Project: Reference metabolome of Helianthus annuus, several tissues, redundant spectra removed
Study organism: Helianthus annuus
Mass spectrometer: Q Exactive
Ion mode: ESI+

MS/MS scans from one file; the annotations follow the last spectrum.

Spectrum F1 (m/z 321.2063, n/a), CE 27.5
Major (30-100%):
79.0550 [C6H7+] 81.0706 [C6H9+] 93.0705 [C7H9+] 95.0861 [C7H11+] 105.0704 [C8H9+] 107.0860 [C8H11+] 119.0858 [C9H11+] 121.1015 [C9H13+] 133.1014 [C10H13+ loss of C9H16O4] 135.1171 [C10H15+ loss of C9H14O4] 159.1170 [C12H15+ loss of C7H14O4] 215.1796 [C16H23+ loss of C3H6O4] 257.1901 [C18H25O+ loss of CH2O2 + H2O] 261.1851 275.2009 [C18H27O2+ loss of CH2O2] 285.1852 [C19H25O2+ loss of 2 H2O] 303.1956 [C19H27O3+ loss of H2O] 321.2079 [C19H29O4+ precursor]
Moderate (10-30%):
67.0551 91.0548 [C7H7+] 109.1015 [C8H13+] 145.1013 [C11H13+ loss of C8H16O4] 149.0962 [C10H13O+ loss of C9H16O3] 167.1068 [C10H15O2+ loss of C9H14O2] 179.1070 [C11H15O2+ loss of C8H14O2] 193.1231 [C12H17O2+ loss of C7H12O2] 239.1785 243.1757
Spectrum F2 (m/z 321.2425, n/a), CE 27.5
Major (30-100%):
55.0551 [C4H7+] 67.0550 [C5H7+] 83.0498 [C5H7O+] 95.0861 [C7H11+] 105.0703 [C8H9+] 107.0861 [C8H11+] 109.1016 [C8H13+] 119.0856 [C9H11+] 121.1016 [C9H13+] 133.1012 [C10H13+ loss of C10H20O3] 147.1169 [C11H15+ loss of C9H18O3] 163.1482 [C12H19+ loss of C8H14O3] 203.1795 [C15H23+ loss of C5H10O3]
Moderate (10-30%):
69.9392 79.0549 [C6H7+] 81.0706 [C6H9+] 91.0548 [C7H7+] 93.0706 [C7H9+] 123.1172 [C9H15+ loss of C11H18O3] 135.1169 [C10H15+ loss of C10H18O3] 161.1328 [C12H17+ loss of C8H16O3] 175.1480 [C13H19+ loss of C7H14O3]
Minor (0-10%):
57.0704 [C4H9+] 69.0706 [C5H9+] 71.0498 [C4H7O+] 83.0860 [C6H11+] 85.0652 [C5H9O+] 221.1896
Spectrum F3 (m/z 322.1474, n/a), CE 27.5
Major (30-100%):
173.0839 [C11H11NO+•] 206.0637 [C11H12NOS+ loss of C6H12O2] 246.0950 [C14H16NOS+ loss of C3H8O2] 304.1367 [C17H22NO2S+ loss of H2O] 322.1473 [C17H24NO3S+ precursor]
Moderate (10-30%):
69.0343 [C4H5O+] 81.0708 [C6H9+] 95.0863 [C7H11+] 137.1329 [C10H17+ loss of C7H7NO3S] 147.0682 [C9H9NO+•] 152.0790 179.0401 [C9H9NOS+•] 180.0481 [C9H10NOS+ loss of C8H14O2] 192.0483 [C10H10NOS+ loss of C7H14O2] 195.1380 [C12H19O2+ loss of C5H5NOS] 198.0916 [C13H12NO+ loss of C4H12O2S] 213.1144 220.0792 [C12H14NOS+ loss of C5H10O2] 232.0795 [C13H14NOS+ loss of C4H10O2] 248.1105 [C14H18NOS+ loss of C3H6O2] 264.1058 [C14H18NO2S+ loss of C3H6O] 286.1259 292.1365 [C16H22NO2S+ loss of CH2O]
Minor (0-10%):
137.0599 [C8H9O2+ loss of C9H15NOS] 151.0757 [C9H11O2+ loss of C8H13NOS] 160.0759 [C10H10NO+ loss of C7H14O2S] 208.1413 218.0640 [C12H12NOS+ loss of C5H12O2]
Spectrum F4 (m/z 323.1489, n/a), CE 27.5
Major (30-100%):
79.0550 [C6H7+] 81.0706 [C6H9+] 91.0548 [C7H7+] 93.0705 [C7H9+] 95.0497 [C6H7O+] 105.0703 [C8H9+] 107.0498 [C7H7O+] 107.0862 [C8H11+] 111.0809 [C7H11O+] 117.0339 [C8H5O+] 117.0702 [C9H9+] 121.0650 [C8H9O+] 128.0624 [C10H8+•] 129.0699 [C10H9+ loss of C7H14O6] 135.0443 [C8H7O2+ loss of C9H16O4] 141.0701 [C11H9+ loss of C6H14O6] 142.0778 [C11H10+•] 143.0862 [C11H11+ loss of C6H12O6] 157.1012 [C12H13+ loss of C5H10O6] 159.0805 [C11H11O+ loss of C6H12O5] 163.1116 [C11H15O+ loss of C6H8O5] 167.0853 [C13H11+ loss of C4H12O6] 171.0803 [C12H11O+ loss of C5H12O5] 185.0962 [C13H13O+ loss of C4H10O5] 187.0755 [C12H11O2+ loss of C5H12O4] 191.1062 [C12H15O2+ loss of C5H8O4] 213.0912 [C14H13O2+ loss of C3H10O4] 241.0859 [C15H13O3+ loss of C2H10O3]
Spectrum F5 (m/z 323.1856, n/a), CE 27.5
Major (30-100%):
69.0343 [C4H5O+] 81.0706 [C6H9+] 95.0862 [C7H11+] 137.0963 [C9H13O+ loss of C9H14O4] 137.1326 [C10H17+ loss of C8H10O5] 195.1382 [C12H19O2+ loss of C6H8O3] 323.1856 [C18H27O5+ precursor]
Moderate (10-30%):
57.0708 [C4H9+] 67.0551 [C5H7+] 69.0707 [C5H9+] 79.0550 [C6H7+] 93.0705 [C7H9+] 107.0861 [C8H11+] 109.1016 [C8H13+] 121.1015 [C9H13+] 165.1276 [C11H17O+ loss of C7H10O4] 263.1647 [C16H23O3+ loss of C2H4O2]
Minor (0-10%):
55.0551 [C4H7+] 91.0548 [C7H7+] 105.0702 [C8H9+] 109.0652 [C7H9O+] 119.0858 [C9H11+] 133.1013 [C10H13+ loss of C8H14O5] 135.0807 [C9H11O+ loss of C9H16O4] 135.1172 [C10H15+ loss of C8H12O5] 139.0753 [C8H11O2+ loss of C10H16O3] 177.1275 [C12H17O+ loss of C6H10O4] 305.1409
Spectrum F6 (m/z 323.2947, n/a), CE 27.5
Major (30-100%):
85.0291 [C4H5O2+] 323.2948 [C21H39O2+ precursor]
Minor (0-10%):
57.0708 [C4H9+] 67.0551 [C5H7+] 69.0708 [C5H9+] 71.0498 [C4H7O+] 81.0707 [C6H9+] 83.0862 [C6H11+] 95.0860 [C7H11+] 113.0601 [C6H9O2+]
Spectrum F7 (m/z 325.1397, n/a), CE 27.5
Major (30-100%):
145.0762 [C9H9N2+ loss of C6H12O6] 163.0868 [C9H11N2O+ loss of C6H10O5] 325.1397 [C15H21N2O6+ precursor]
Minor (0-10%):
133.0761 [C8H9N2+ loss of C7H12O6]
Spectrum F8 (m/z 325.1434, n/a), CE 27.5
Major (30-100%):
55.0551 [C4H7+] 83.0499 [C5H7O+]
Moderate (10-30%):
245.0813 [C14H13O4+ loss of C6H8]
Minor (0-10%):
161.0962 [C11H13O+ loss of C9H8O3] 189.0912 [C12H13O2+ loss of C8H8O2] 217.0862 [C13H13O3+ loss of C7H8O] 279.1380 [C19H19O2+ loss of CH2O2] 325.1440 [C20H21O4+ precursor]
Spectrum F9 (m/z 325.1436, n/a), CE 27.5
Major (30-100%):
55.0551 [C4H7+] 83.0499 [C5H7O+]
Moderate (10-30%):
245.0811 [C14H13O4+ loss of C6H8]
Minor (0-10%):
161.0964 [C11H13O+ loss of C9H8O3] 189.0912 [C12H13O2+ loss of C8H8O2] 217.0860 [C13H13O3+ loss of C7H8O] 325.1446 [C20H21O4+ precursor]
Spectrum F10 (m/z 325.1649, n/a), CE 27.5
Major (30-100%):
91.0549 [C7H7+] 105.0704 [C8H9+] 119.0859 [C9H11+] 147.1170 [C11H15+ loss of C6H10O6]
Moderate (10-30%):
79.0550 [C6H7+] 93.0705 [C7H9+] 175.1120 [C12H15O+ loss of C5H10O5] 193.1226 [C12H17O2+ loss of C5H8O4] 307.1546 [C17H23O5+ loss of H2O]
Minor (0-10%):
55.0552 [C4H7+] 67.0551 [C5H7+] 69.0343 [C4H5O+] 71.0501 [C4H7O+] 81.0706 [C6H9+] 107.0860 [C8H11+] 117.0701 [C9H9+] 137.0962 [C9H13O+ loss of C8H12O5] 163.0753 [C10H11O2+ loss of C7H14O4] 165.1276 [C11H17O+ loss of C6H8O5]
Spectrum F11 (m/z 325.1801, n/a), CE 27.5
Major (30-100%):
215.1068 [C14H15O2+ loss of C7H10O] 241.1225 [C16H17O2+ loss of C5H8O] 297.1850 [C20H25O2+ loss of CO] 325.1797 [C21H25O3+ precursor]
Moderate (10-30%):
67.0551 [C5H7+] 109.1016 [C8H13+] 137.0233 [C7H5O3+ loss of C14H20] 173.0963 [C12H13O+ loss of C9H12O2] 197.0961 [C14H13O+ loss of C7H12O2] 199.1118 [C14H15O+ loss of C7H10O2] 201.0909 [C13H13O2+ loss of C8H12O] 213.1271 [C15H17O+ loss of C6H8O2] 229.0863 [C14H13O3+ loss of C7H12] 243.1019 [C15H15O3+ loss of C6H10] 255.1382 [C17H19O2+ loss of C4H6O] 255.1745 [C18H23O+ loss of C3H2O2] 269.1169
Minor (0-10%):
69.0344 [C4H5O+] 69.0706 [C5H9+] 81.0707 [C6H9+] 157.1013 [C12H13+ loss of C9H12O3] 159.0802 [C11H11O+ loss of C10H14O2] 185.0963 [C13H13O+ loss of C8H12O2] 211.1119 [C15H15O+ loss of C6H10O2] 223.1117 [C16H15O+ loss of C5H10O2] 226.0979 237.1266 269.0811
Spectrum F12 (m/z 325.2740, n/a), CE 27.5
Major (30-100%):
67.0551 [C5H7+] 69.0707 [C5H9+] 81.0706 [C6H9+] 93.0705 [C7H9+] 95.0861 [C7H11+] 107.0861 [C8H11+] 109.1017 [C8H13+] 111.0809 [C7H11O+] 123.1172 [C9H15+] 151.1119 [C10H15O+ loss of C10H22O2] 307.2632 [C20H35O2+ loss of H2O]
Moderate (10-30%):
55.0551 [C4H7+] 69.0343 [C4H5O+] 79.0551 [C6H7+] 83.0863 [C6H11+] 85.0654 [C5H9O+] 91.0548 [C7H7+] 97.0654 [C6H9O+] 105.0704 [C8H9+] 111.1171 [C8H15+] 119.0857 [C9H11+] 121.1016 [C9H13+] 133.1015 [C10H13+ loss of C10H24O3] 135.1170 [C10H15+ loss of C10H22O3] 139.1122 [C9H15O+ loss of C11H22O2] 163.0756 289.2533 [C20H33O+ loss of 2 H2O]
Minor (0-10%):
81.0341 [C5H5O+]
Spectrum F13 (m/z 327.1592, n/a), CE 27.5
Major (30-100%):
98.9847 133.0650 [C9H9O+ loss of C11H14O3] 137.0599 [C8H9O2+ loss of C12H14O2] 163.0755 [C10H11O2+ loss of C10H12O2]
Moderate (10-30%):
103.0547 [C8H7+] 131.0494 [C9H7O+ loss of C11H16O3] 135.0806 [C9H11O+ loss of C11H12O3] 151.0755 [C9H11O2+ loss of C11H12O2] 295.1324
Minor (0-10%):
91.0549 [C7H7+] 105.0704 [C8H9+] 121.0652 [C8H9O+] 122.0366 145.0650 [C10H9O+ loss of C10H14O3] 174.9926 175.0756 [C11H11O2+ loss of C9H12O2] 327.1594 [C20H23O4+ precursor]
Spectrum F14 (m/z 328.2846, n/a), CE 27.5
Major (30-100%):
74.0608 [C3H8NO+]
Moderate (10-30%):
60.0453 [C2H6NO+] 98.9847
Minor (0-10%):
56.0504 [C3H6N+] 86.0607 [C4H8NO+] 116.1074 [C6H14NO+] 328.2864 [C19H38NO3+ precursor]
Spectrum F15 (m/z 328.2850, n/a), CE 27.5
Major (30-100%):
74.0608 [C3H8NO+]
Moderate (10-30%):
60.0453 [C2H6NO+] 98.9847
Minor (0-10%):
56.0504 [C3H6N+] 81.0706 [C6H9+] 86.0608 [C4H8NO+] 116.1074 [C6H14NO+] 328.2861 [C19H38NO3+ precursor]
Spectrum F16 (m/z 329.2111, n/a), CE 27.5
Major (30-100%):
229.1224 [C15H17O2+ loss of C6H12O] 243.1381 [C16H19O2+ loss of C5H10O] 273.1484 [C17H21O3+ loss of C4H8] 285.1850 [C19H25O2+ loss of C2H4O] 329.2112 [C21H29O3+ precursor]
Moderate (10-30%):
127.1119 [C8H15O+] 159.0804 [C11H11O+ loss of C10H18O2] 173.0966 [C12H13O+ loss of C9H16O2] 189.0910 [C12H13O2+ loss of C9H16O] 201.1274 [C14H17O+ loss of C7H12O2] 203.1070 [C13H15O2+ loss of C8H14O] 215.1066 [C14H15O2+ loss of C7H14O] 287.1642 [C18H23O3+ loss of C3H6]
Minor (0-10%):
67.0552 [C5H7+] 71.0500 [C4H7O+] 98.9847 109.1014 [C8H13+] 145.1012 [C11H13+ loss of C10H16O3] 147.0800 [C10H11O+ loss of C11H18O2] 172.0880 175.0755 [C11H11O2+ loss of C10H18O] 187.1120 [C13H15O+ loss of C8H14O2] 201.0913 [C13H13O2+ loss of C8H16O] 213.0913 [C14H13O2+ loss of C7H16O] 214.0991 215.1430 [C15H19O+ loss of C6H10O2] 227.1065 [C15H15O2+ loss of C6H14O] 228.1145
Spectrum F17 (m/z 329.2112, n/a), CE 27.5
Major (30-100%):
98.9847 203.1068 [C13H15O2+ loss of C8H14O] 229.1225 [C15H17O2+ loss of C6H12O] 243.1383 [C16H19O2+ loss of C5H10O] 247.1333 [C15H19O3+ loss of C6H10] 273.1486 [C17H21O3+ loss of C4H8] 285.1850 [C19H25O2+ loss of C2H4O] 329.2112 [C21H29O3+ precursor]
Moderate (10-30%):
57.0344 [C3H5O+] 67.0551 [C5H7+] 109.1017 [C8H13+] 159.0811 [C11H11O+ loss of C10H18O2] 173.0964 [C12H13O+ loss of C9H16O2] 187.1117 [C13H15O+ loss of C8H14O2] 189.0912 [C12H13O2+ loss of C9H16O] 201.1275 [C14H17O+ loss of C7H12O2] 215.1067 [C14H15O2+ loss of C7H14O]
Minor (0-10%):
70.0575 105.0703 [C8H9+] 145.1013 [C11H13+ loss of C10H16O3] 147.0808 [C10H11O+ loss of C11H18O2] 175.0755 [C11H11O2+ loss of C10H18O] 175.1119 [C12H15O+ loss of C9H14O2] 201.0914 [C13H13O2+ loss of C8H16O] 215.1431 [C15H19O+ loss of C6H10O2] 217.1230 [C14H17O2+ loss of C7H12O] 225.1268 287.1653 [C18H23O3+ loss of C3H6]
Spectrum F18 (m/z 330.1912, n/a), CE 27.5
Major (30-100%):
86.0607 [C4H8NO+] 98.9847 198.1127 [C10H16NO3+ loss of C6H12O3] 216.1233 [C10H18NO4+ loss of C6H10O2]
Moderate (10-30%):
69.0707 [C5H9+] 101.0240 [C4H5O3+] 109.0654 [C7H9O+] 111.0809 [C7H11O+] 116.1074 [C6H14NO+] 170.1181 [C9H16NO2+ loss of C7H12O4]
Minor (0-10%):
55.0186 [C3H3O+] 69.9553 70.0657 [C4H8N+] 73.0290 [C3H5O2+] 81.0704 [C6H9+] 96.0814 [C6H10N+] 98.0969 [C6H12N+] 134.0963 [C9H12N+ loss of C7H16O6] 137.0596 [C8H9O2+ loss of C8H19NO4] 180.1012 312.1797
Spectrum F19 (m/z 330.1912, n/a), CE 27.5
Major (30-100%):
69.0707 [C5H9+] 86.0607 [C4H8NO+] 198.1126 [C10H16NO3+ loss of C6H12O3] 216.1233 [C10H18NO4+ loss of C6H10O2]
Moderate (10-30%):
98.9847 101.0238 [C4H5O3+] 109.0652 [C7H9O+] 116.1074 [C6H14NO+] 170.1177 [C9H16NO2+ loss of C7H12O4] 312.1808 [C16H26NO5+ loss of H2O]
Minor (0-10%):
55.0187 [C3H3O+] 62.0609 [C2H8NO+] 73.0293 [C3H5O2+] 81.0706 [C6H9+] 96.0813 [C6H10N+] 97.0657 [C6H9O+] 98.0970 [C6H12N+] 111.0807 [C7H11O+] 133.1013 [C10H13+ loss of C6H15NO6] 137.0599 [C8H9O2+ loss of C8H19NO4] 158.1180 [C8H16NO2+ loss of C8H12O4] 330.1923 [C16H28NO6+ precursor]
Spectrum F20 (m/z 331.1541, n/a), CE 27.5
Major (30-100%):
91.0549 [C7H7+] 98.9848 132.0572 [C9H8O+•] 137.0599 [C8H9O2+ loss of C11H14O3] 151.0755 [C9H11O2+ loss of C10H12O3] 189.0915 [C12H13O2+ loss of C7H10O3] 255.1022 [C16H15O3+ loss of C3H8O2] 287.1280 [C17H19O4+ loss of C2H4O] 302.0421
Moderate (10-30%):
119.0496 [C8H7O+] 129.0701 [C10H9+] 149.0595 [C9H9O2+ loss of C10H14O3] 153.0912 [C9H13O2+ loss of C10H10O3] 157.0651 [C11H9O+ loss of C8H14O4] 161.0601 [C10H9O2+ loss of C9H14O3] 163.0756 [C10H11O2+ loss of C9H12O3] 165.0705 [C13H9+ loss of C6H14O5] 167.0858 [C13H11+ loss of C6H12O5] 172.0519 [C11H8O2+•] 195.0807 [C14H11O+ loss of C5H12O4] 227.1067 [C15H15O2+ loss of C4H8O3] 228.0421 [C13H8O4+•] 253.0863 [C16H13O3+ loss of C3H10O2] 253.1232 [C17H17O2+ loss of C2H6O3] 274.0472 285.1116 313.1430 317.0655
Spectrum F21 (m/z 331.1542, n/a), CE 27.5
Major (30-100%):
91.0549 [C7H7+] 137.0599 [C8H9O2+ loss of C11H14O3] 151.0755 [C9H11O2+ loss of C10H12O3] 189.0911 [C12H13O2+ loss of C7H10O3] 227.1067 [C15H15O2+ loss of C4H8O3] 255.1015 [C16H15O3+ loss of C3H8O2] 287.1280 [C17H19O4+ loss of C2H4O]
Moderate (10-30%):
98.9848 119.0495 [C8H7O+] 129.0702 [C10H9+] 149.0600 [C9H9O2+ loss of C10H14O3] 157.0648 [C11H9O+ loss of C8H14O4] 161.0597 [C10H9O2+ loss of C9H14O3] 163.0756 [C10H11O2+ loss of C9H12O3] 165.0700 [C13H9+ loss of C6H14O5] 167.0856 [C13H11+ loss of C6H12O5] 195.0806 [C14H11O+ loss of C5H12O4] 221.0607 221.0962 [C16H13O+ loss of C3H10O4] 223.0755 225.0910 [C15H13O2+ loss of C4H10O3] 253.0861 [C16H13O3+ loss of C3H10O2] 253.1228 [C17H17O2+ loss of C2H6O3] 285.1125 [C17H17O4+ loss of C2H6O] 313.1437 [C19H21O4+ loss of H2O]
Minor (0-10%):
107.0497 [C7H7O+] 122.0364 210.0678
Spectrum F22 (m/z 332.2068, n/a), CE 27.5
Major (30-100%):
86.0608 [C4H8NO+] 87.0448 [C4H7O2+] 98.0607 [C5H8NO+] 252.1598 [C14H22NO3+ loss of C2H8O3] 288.1807 [C14H26NO5+ loss of C2H4O] 314.1963 [C16H28NO5+ loss of H2O]
Moderate (10-30%):
93.0705 [C7H9+] 126.0553 [C6H8NO2+] 149.0963 [C10H13O+ loss of C6H17NO5] 184.1335 [C10H18NO2+ loss of C6H12O4] 332.2072 [C16H30NO6+ precursor]
Minor (0-10%):
69.0345 [C4H5O+] 70.0660 [C4H8N+] 79.0551 [C6H7+] 81.0705 [C6H9+] 83.0498 [C5H7O+] 84.0451 [C4H6NO+] 97.0654 [C6H9O+] 98.9850 104.0710 [C4H10NO2+] 121.1013 [C9H13+] 166.1225 [C10H16NO+ loss of C6H14O5] 170.1180 [C9H16NO2+ loss of C7H14O4] 211.1333 [C12H19O3+ loss of C4H11NO3] 224.1643 [C13H22NO2+ loss of C3H8O4] 234.1484 250.1436 [C14H20NO3+ loss of C2H10O3] 270.1701 [C14H24NO4+ loss of C2H6O2]

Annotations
F1 (321.2063): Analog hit: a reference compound | C=C1CCC2C(C)(C(=O)O)CCCC2(C)C1CCC(=CCO)CO | [M+H-H2O]+ | delta +1.9793 | +O -CH2. That gives C19H29O4+. The scaffold is a hypothesis.
F2 (321.2425): Composition C20H33O3+; not identified further.
F3 (322.1474): Ion C17H24NO3S+; neutral C17H23NO3S, RDBE 7; structure open.
F4 (323.1489): Likely formula C17H22O6 ([M+H]+, ion C17H23O6+).
F5 (323.1856): Composition C18H27O5+; not identified further.
F6 (323.2947): Likely formula C21H38O2 ([M+H]+, ion C21H39O2+).
Ranked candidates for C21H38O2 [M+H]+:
- CCCCCCCCCCCCCCCC1CC(=O)C=C(C)O1 (in silico) 19%
- henicos-12-ene-2,4-dione, CCCCCCCCC=CCCCCCCCC(=O)CC(C)=O 4%
- none of these 77%
F7 (325.1397): Likely formula C15H20N2O6 ([M+H]+, ion C15H21N2O6+). Class: Organooxygen compounds.
Ranked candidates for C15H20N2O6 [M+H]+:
- Cc1ccc2nc(COC3OC(CO)C(O)C(O)C3O)[nH]c2c1 (in silico) 14%
- none of these 86%
F8 (325.1434): Composition C20H21O4+; not identified further.
F9 (325.1436): Composition C20H21O4+; not identified further.
F10 (325.1649): Formula only (level 4): C17H24O6, [M+H]+.
F11 (325.1801): Composition C21H25O3+; not identified further.
F12 (325.2740): Composition C20H37O3+; not identified further.
F13 (327.1592): Composition C20H23O4+; not identified further.
Ranked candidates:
- Secoisolariciresinol, COc1cc(CC(CO)C(CO)Cc2ccc(O)c(OC)c2)ccc1O as [M+H-2H2O]+ 30%
- COc1ccc2c(c1)CC(C1COc3ccc(OC)cc3C1)CO2 as [M+H]+ 3%
- none of these 67%
F14 (328.2846): Composition C19H38NO3+; not identified further.
F15 (328.2850): Composition C19H38NO3+; not identified further.
F16 (329.2111): Composition C21H29O3+; not identified further.
F17 (329.2112): Composition C21H29O3+; not identified further.
F18 (330.1912): Likely formula C16H27NO6 ([M+H]+, ion C16H28NO6+).
F19 (330.1912): Likely formula C16H27NO6 ([M+H]+, ion C16H28NO6+).
F20 (331.1541): Composition C19H23O5+; not identified further.
F21 (331.1542): Composition C19H23O5+; not identified further.
F22 (332.2068): Likely formula C16H29NO6 ([M+H]+, ion C16H30NO6+). Class: Carboxylic acids and derivatives.
